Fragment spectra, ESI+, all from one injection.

{"id": "F1", "precursor": 278.1607, "precursor_charge": "1+", "mz_values": [86.096, 140.107, 145.074, 196.135, 214.145, 215.148, 232.155, 242.140, 243.143, 260.150, 261.153, 278.161], "intensity_values": [4, 6, 14, 4, 35, 5, 10, 32, 4, 100, 15, 11], "ion": ["C5H12N+ (C7H12O6 lost)", "C8H14NO+ (C4H10O5 lost)", "", "C11H18NO2+ (CH6O4 lost)", "C11H20NO3+ (CH2O2 + H2O lost)", "", "C11H22NO4+ (CH2O2 lost)", "C12H20NO4+ (2 H2O lost)", "", "C12H22NO5+ (H2O lost)", "", "precursor"]}
Annotation: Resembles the [M+H]+ spectrum of a known compound (CC(C)CC(NC(C=O)C(O)C(O)C(O)CO)C(=O)O, m/z 294.1547); the precursor differs by -O. 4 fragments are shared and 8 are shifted. That gives C12H23NO6 ([M+H]+). The link is tentative. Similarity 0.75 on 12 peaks. Retention time: 0.5 min.

{"id": "F2", "precursor": 312.1454, "precursor_charge": "1+", "mz_values": [117.063, 120.081, 130.067, 132.077, 145.076, 149.060, 174.089, 178.087, 185.113, 190.085, 192.103, 220.093, 234.101, 248.131, 249.138, 258.118, 269.010, 276.124, 277.125, 291.968, 294.135, 295.097, 295.135, 312.146], "intensity_values": [3, 13, 6, 9, 12, 6, 4, 5, 4, 5, 4, 3, 3, 36, 5, 5, 3, 27, 8, 3, 100, 5, 22, 9], "ion": ["", "C8H10N+ (C7H12O6 lost)", "", "", "", "C9H9O2+ (C6H13NO4 lost)", "", "C10H12NO2+ (C5H10O4 lost)", "", "", "C11H14NO2+ (C4H8O4 lost)", "", "", "", "", "", "", "C15H18NO4+ (2 H2O lost)", "", "", "C15H20NO5+ (H2O lost)", "", "", "precursor"]}
Annotation: Ion C15H22NO6+, likely [M+H]+ of C15H21NO6; structure open. Retention time: 0.9 min.
Ranked candidates for C15H21NO6 [M+H]+: CC1OC(O)(CNC(Cc2ccccc2)C(=O)O)C(O)C1O (in silico) 14%; CC1OC(O)C(NC(Cc2ccccc2)C(=O)O)C(O)C1O (in silico) 3%; other 83%

{"id": "F3", "precursor": 312.1451, "precursor_charge": "1+", "mz_values": [120.080, 132.081, 145.074, 248.130, 266.138, 276.123, 277.131, 294.134, 295.137, 312.145], "intensity_values": [10, 9, 11, 22, 4, 23, 4, 100, 18, 6], "ion": ["C8H10N+ (C7H12O6 lost)", "C9H10N+ (C6H12O6 lost)", "", "C14H18NO3+ (CH2O2 + H2O lost)", "", "C15H18NO4+ (2 H2O lost)", "", "C15H20NO5+ (H2O lost)", "", "precursor"]}
Annotation: Ion C15H22NO6+, likely [M+H]+ of C15H21NO6; structure open. Retention time: 0.9 min.
Ranked candidates for C15H21NO6 [M+H]+: CC1OC(O)(CNC(Cc2ccccc2)C(=O)O)C(O)C1O (in silico) 14%; CC1OC(O)C(NC(Cc2ccccc2)C(=O)O)C(O)C1O (in silico) 3%; other 83%

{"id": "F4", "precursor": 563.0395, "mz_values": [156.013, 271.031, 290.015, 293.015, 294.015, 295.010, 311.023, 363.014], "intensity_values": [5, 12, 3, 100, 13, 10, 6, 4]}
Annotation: Unassigned. Retention time: 2.2 min.

{"id": "F5", "precursor": 294.1343, "precursor_charge": "1+", "mz_values": [87.032, 88.036, 91.051, 120.078, 132.079, 140.023, 140.038, 143.107, 144.079, 145.076, 146.080, 162.090, 166.068, 166.086, 171.033, 172.080, 174.095, 176.071, 176.109, 176.998, 178.089, 186.096, 191.096, 209.018, 213.971, 230.131, 248.128, 248.992, 249.129, 266.140, 271.089, 276.124, 277.125, 292.111, 292.171, 294.133], "intensity_values": [5, 4, 7, 27, 9, 4, 4, 5, 4, 14, 4, 5, 6, 9, 6, 4, 10, 6, 5, 5, 5, 5, 6, 5, 4, 4, 50, 5, 19, 10, 6, 51, 18, 4, 5, 100], "ion": ["", "", "", "", "", "", "", "C8H15O2+ (C7H5NO3 lost)", "", "", "", "C10H12NO+ (C5H8O4 lost)", "", "C9H12NO2+ (C6H8O3 lost)", "", "", "", "C10H10NO2+ (C5H10O3 lost)", "", "", "", "", "", "", "", "", "C14H18NO3+ (CH2O2 lost)", "", "", "C14H20NO4+ (CO lost)", "", "C15H18NO4+ (H2O lost)", "", "", "", "precursor"]}
Annotation: Composition C15H20NO5+; not identified further. Retention time: 0.9 min.

{"id": "F6", "precursor": 312.1448, "precursor_charge": "1+", "mz_values": [120.081, 130.067, 132.081, 145.072, 162.092, 166.085, 174.094, 190.090, 248.129, 266.139, 276.124, 277.126, 294.134, 295.138, 312.145], "intensity_values": [10, 3, 7, 8, 3, 3, 6, 3, 22, 3, 24, 3, 100, 17, 5], "ion": ["C8H10N+ (C7H12O6 lost)", "", "C9H10N+ (C6H12O6 lost)", "", "", "", "", "", "C14H18NO3+ (CH2O2 + H2O lost)", "", "C15H18NO4+ (2 H2O lost)", "", "C15H20NO5+ (H2O lost)", "", "precursor"]}
Annotation: Ion C15H22NO6+, likely [M+H]+ of C15H21NO6; structure open. Retention time: 0.9 min.
Ranked candidates for C15H21NO6 [M+H]+: CC1OC(O)(CNC(Cc2ccccc2)C(=O)O)C(O)C1O (in silico) 13%; other 87%

{"id": "F7", "precursor": 271.0326, "precursor_charge": "1+", "mz_values": [92.049, 108.044, 116.028, 156.012, 157.015, 158.008, 271.032], "intensity_values": [12, 16, 5, 100, 9, 3, 57], "ion": ["C6H6N+ (*c1ccc(N)cc1)", "C6H6NO+ (C3H5N3OS2 lost)", "C3H6N3S+ (C6H5NO2S lost)", "C6H6NO2S+ (*S(=O)(=O)c1ccc(N)cc1)", "", "C6H8NS2+ (C3H3N3O2 lost)", "precursor"]}
Annotation: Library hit: sulfamethizole; C9H10N4O2S2; [M+H]+; Cc1nnc(NS(=O)(=O)c2ccc(N)cc2)s1. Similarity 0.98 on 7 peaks. Retention time: 2.2 min.

{"id": "F8", "precursor": 229.1552, "precursor_charge": "1+", "mz_values": [86.096, 89.058, 109.077, 110.068, 116.071, 117.073, 120.081, 121.066, 124.038, 124.969, 136.076, 146.093, 151.084, 153.057, 155.081, 156.052, 158.118, 168.042, 176.956, 194.975, 204.967, 205.970, 226.074, 229.155], "intensity_values": [73, 3, 5, 5, 100, 3, 4, 32, 4, 6, 4, 5, 5, 5, 4, 5, 4, 10, 5, 5, 4, 4, 3, 93], "ion": ["C5H12N+ (C6H9NO3 lost)", "", "C6H9N2+ (C5H12O3 lost)", "", "C5H10NO2+ (C6H11NO lost)", "", "C8H10N+ (C3H11NO3 lost)", "", "", "", "", "", "", "", "", "", "", "", "", "", "", "", "", "precursor"]}
Annotation: Ion C11H21N2O3+, likely [M+H]+ of C11H20N2O3; structure open. Retention time: 0.8 min.
Ranked candidates for C11H20N2O3 [M+H]+: H-Ile-Pro-OH, CCC(C)C(N)C(=O)N1CCCC1C(=O)O 13%; Leucylproline, CC(C)CC(N)C(=O)N1CCCC1C(=O)O 11%; other 76%

{"id": "F9", "precursor": 176.1077, "precursor_charge": "1+", "mz_values": [74.929, 91.055, 105.071, 106.065, 106.992, 111.047, 112.039, 114.970, 115.097, 116.070, 117.068, 118.063, 118.995, 119.073, 119.951, 120.085, 124.994, 130.061, 134.002, 134.939, 134.974, 136.930, 141.094, 143.069, 144.083, 146.064, 147.002, 148.115, 151.931, 154.024, 154.943, 155.004, 156.982, 158.097, 164.035, 176.108], "intensity_values": [2, 2, 3, 1, 2, 2, 1, 1, 2, 2, 4, 3, 1, 21, 2, 1, 3, 2, 1, 1, 1, 2, 1, 1, 1, 2, 2, 1, 1, 2, 2, 2, 2, 18, 2, 100], "ion": ["", "C7H7+ (C4H7NO lost)", "C8H9+ (C3H5NO lost)", "C7H8N+ (C4H6O lost)", "", "", "", "", "", "", "", "", "", "", "", "", "", "", "", "", "", "", "", "", "", "", "", "", "", "", "", "", "", "C11H12N+ (H2O lost)", "", "precursor"]}
Annotation: Ion C11H14NO+, likely [M+H]+ of C11H13NO; structure open. Retention time: 0.7 min.

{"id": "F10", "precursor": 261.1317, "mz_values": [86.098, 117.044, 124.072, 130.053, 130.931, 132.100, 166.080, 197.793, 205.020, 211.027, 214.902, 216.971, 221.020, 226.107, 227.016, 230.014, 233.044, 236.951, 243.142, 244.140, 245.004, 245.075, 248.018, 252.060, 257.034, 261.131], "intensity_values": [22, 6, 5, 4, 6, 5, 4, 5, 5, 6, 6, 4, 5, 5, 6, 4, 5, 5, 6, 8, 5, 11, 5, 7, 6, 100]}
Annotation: Unknown. Retention time: 1.0 min.

{"id": "F11", "precursor": 165.1387, "precursor_charge": "1+", "mz_values": [84.964, 109.077, 120.081, 121.085, 125.989, 131.047, 165.139], "intensity_values": [6, 6, 100, 4, 3, 4, 15], "ion": ["", "C6H9N2+ (C4H8 lost)", "C8H10N+ (C2H7N lost)", "", "", "", "precursor"]}
Annotation: Ion C10H17N2+, likely [M+H]+ of C10H16N2; structure open. Retention time: 0.6 min.

{"id": "F12", "precursor": 271.0327, "precursor_charge": "1+", "mz_values": [92.049, 108.044, 116.028, 156.012, 157.015, 271.033], "intensity_values": [12, 14, 4, 100, 7, 49], "ion": ["C6H6N+ (*c1ccc(N)cc1)", "C6H6NO+ (C3H5N3OS2 lost)", "C3H6N3S+ (C6H5NO2S lost)", "C6H6NO2S+ (*S(=O)(=O)c1ccc(N)cc1)", "", "precursor"]}
Annotation: C9H10N4O2S2, seen as [M+H]+. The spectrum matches sulfamethizole, s1c(C)nnc1NS(=O)(=O)c1ccc(N)cc1 (MSI level 2). Retention time: 2.2 min.

{"id": "F13", "precursor": 136.0759, "precursor_charge": "1+", "mz_values": [78.999, 105.034, 116.930, 133.013, 136.076], "intensity_values": [6, 17, 5, 5, 100], "ion": ["", "C7H5O+ (CH5N lost)", "", "", "precursor"]}
Annotation: Composition C8H10NO+; not identified further. Retention time: 1.7 min.

{"id": "F14", "precursor": 278.1613, "precursor_charge": "1+", "mz_values": [86.096, 132.100, 140.107, 145.074, 196.136, 214.145, 215.147, 232.155, 242.139, 243.142, 260.150, 261.155, 278.160], "intensity_values": [5, 3, 3, 13, 3, 32, 5, 7, 30, 4, 100, 15, 11], "ion": ["C5H12N+ (C7H12O6 lost)", "", "", "", "", "C11H20NO3+ (CH2O2 + H2O lost)", "", "C11H22NO4+ (CH2O2 lost)", "C12H20NO4+ (2 H2O lost)", "", "C12H22NO5+ (H2O lost)", "", "precursor"]}
Annotation: Ion C12H24NO6+, likely [M+H]+ of C12H23NO6; structure open. Retention time: 0.6 min.

{"id": "F15", "precursor": 208.0608, "precursor_charge": "1+", "mz_values": [84.961, 96.045, 125.994, 134.061, 144.042, 162.056, 163.058, 190.050, 208.061], "intensity_values": [4, 3, 4, 4, 4, 100, 9, 29, 19], "ion": ["", "", "", "C8H8NO+ (C2H2O3 lost)", "", "C9H8NO2+ (CH2O2 lost)", "", "C10H8NO3+ (H2O lost)", "precursor"]}
Annotation: Ion C10H10NO4+, likely [M+H]+ of C10H9NO4; structure open. Retention time: 1.6 min.
Ranked candidates for C10H9NO4 [M+H]+: 2-(6-hydroxy-2-oxo-1,3-dihydroindol-3-yl)acetic acid, O=C(O)CC1C(=O)Nc2cc(O)ccc21 8%; 2-(7-hydroxy-2-oxo-1,3-dihydroindol-3-yl)acetic acid, O=C(O)CC1C(=O)Nc2c(O)cccc21 7%; 2-(5-hydroxy-2-oxo-1,3-dihydroindol-3-yl)acetic acid, O=C(O)CC1C(=O)Nc2ccc(O)cc21 (in silico) 5%; other 80%

{"id": "F16", "precursor": 431.0795, "precursor_charge": "1+", "mz_values": [75.042, 92.052, 108.044, 109.048, 110.056, 121.052, 133.049, 133.086, 140.020, 140.071, 156.011, 157.011, 173.031, 185.159, 200.105, 228.139, 238.108, 239.106, 254.099, 269.061, 283.146, 285.021, 286.021, 287.019, 298.144, 302.071, 303.071, 304.061, 335.162, 358.997, 378.932, 396.865, 407.066, 421.757, 429.325, 431.080], "intensity_values": [4, 11, 41, 4, 4, 6, 4, 4, 4, 4, 75, 10, 4, 5, 4, 6, 73, 4, 8, 7, 5, 100, 14, 24, 4, 100, 20, 8, 4, 4, 4, 5, 4, 5, 4, 39], "ion": ["", "C3H10NS+", "C6H6NO+", "", "", "C4H10ClN2+", "", "C6H13O3+", "", "C7H10NO2+", "C6H6NO2S+", "", "", "", "", "C15H18NO+", "C12H16NO4+ (C4H4ClN3O2S lost)", "", "", "", "", "C10H10ClN4O2S+ (C6H10O4 lost)", "", "", "", "", "C13H11N4O5+ (C3H9ClOS lost)", "C10H14N3O6S+ (C6H6ClN lost)", "", "", "", "", "", "", "", "precursor"]}
Annotation: Ion C16H20ClN4O6S+, likely [M+H]+ of C16H19ClN4O6S; structure open. Likely class: Benzene and substituted derivatives. Retention time: 2.5 min.

{"id": "F17", "precursor": 295.1662, "precursor_charge": "1+", "mz_values": [91.053, 112.923, 119.049, 120.076, 127.041, 136.075, 137.080, 150.076, 152.071, 164.987, 166.099, 173.135, 176.025, 187.034, 189.045, 191.031, 201.997, 220.039, 225.090, 225.128, 245.041, 248.076, 253.133, 272.894, 273.059, 278.136, 280.121, 289.074, 290.931, 295.169], "intensity_values": [6, 5, 6, 9, 5, 100, 10, 7, 5, 7, 10, 7, 5, 5, 4, 4, 7, 6, 8, 8, 4, 15, 4, 4, 6, 8, 7, 4, 4, 36], "ion": ["", "", "C8H7O+ (C7H16N2O3 lost)", "", "", "C8H10NO+ (C7H13NO3 lost)", "", "C5H12NO4+ (C10H11N lost)", "C8H10NO2+ (C7H13NO2 lost)", "", "", "", "", "", "", "", "", "", "", "", "", "", "", "", "", "", "", "", "", "precursor"]}
Annotation: Ion C15H23N2O4+, likely [M+H]+ of C15H22N2O4; structure open. Retention time: 1.9 min.

{"id": "F18", "precursor": 271.0317, "precursor_charge": "1+", "mz_values": [86.094, 92.048, 93.053, 108.044, 110.060, 116.026, 139.078, 155.985, 156.010, 157.015, 158.015, 158.089, 221.029, 271.035], "intensity_values": [4, 21, 4, 30, 5, 10, 4, 5, 100, 11, 7, 3, 4, 51], "ion": ["", "C6H6N+ (C3H5N3O2S2 lost)", "", "C6H6NO+ (C3H5N3OS2 lost)", "C6H8NO+ (C3H3N3OS2 lost)", "", "", "", "", "", "", "", "", "precursor"]}
Annotation: [M+H]+ of C9H10N4O2S2. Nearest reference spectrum sulfamethizole, Cc1nnc(NS(=O)(=O)c2ccc(N)cc2)s1; the fit is partial, so an isomer is as likely. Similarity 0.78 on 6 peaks. Retention time: 2.2 min.

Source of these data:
Species: Homo sapiens
Mass spectrometer: impact
Sample metadata: clinical group: healthy; extract: ethanol-water (9:1); time: day 2; method: C18 reverse phase, ESI positive, Maxis Impact HD; material: feces
Project: Malawi Legume Study
Tags: Stool, metabolomics
Repository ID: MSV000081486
